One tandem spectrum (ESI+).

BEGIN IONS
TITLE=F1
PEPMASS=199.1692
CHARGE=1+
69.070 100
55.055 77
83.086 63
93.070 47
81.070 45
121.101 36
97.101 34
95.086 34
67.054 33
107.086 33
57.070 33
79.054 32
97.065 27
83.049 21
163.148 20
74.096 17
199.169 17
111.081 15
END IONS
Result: Level 4: C12H23O2+. Observed at 0.1 min.
Fragment ions: 55.055 C4H7+ loss of C8H16O2 | 57.070 C4H9+ loss of C8H14O2 | 67.054 C5H7+ loss of C7H16O2 | 69.070 C5H9+ loss of C7H14O2 | 79.054 C6H7+ loss of C6H16O2 | 81.070 C6H9+ loss of C6H14O2 | 83.049 C5H7O+ loss of C7H16O | 83.086 C6H11+ loss of C6H12O2 | 93.070 C7H9+ loss of C5H14O2 | 95.086 C7H11+ loss of C5H12O2 | 97.065 C6H9O+ loss of C6H14O | 97.101 C7H13+ loss of C5H10O2 | 107.086 C8H11+ loss of C4H12O2 | 111.081 C7H11O+ loss of C5H12O | 121.101 C9H13+ loss of C3H10O2 | 163.148 C12H19+ loss of 2 H2O | 199.169 C12H23O2+ precursor

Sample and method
Organism: Mus musculus
MS platform: Q Exactive
Preparation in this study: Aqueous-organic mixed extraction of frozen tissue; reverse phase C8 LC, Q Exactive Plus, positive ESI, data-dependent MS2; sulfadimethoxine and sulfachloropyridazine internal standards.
Material: colon contents
Time: 89 days post infection
Method: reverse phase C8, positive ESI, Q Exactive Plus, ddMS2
Treatment: Trypanosoma cruzi infection
Project: Mice GIMap Large-Intestine Positive
Repository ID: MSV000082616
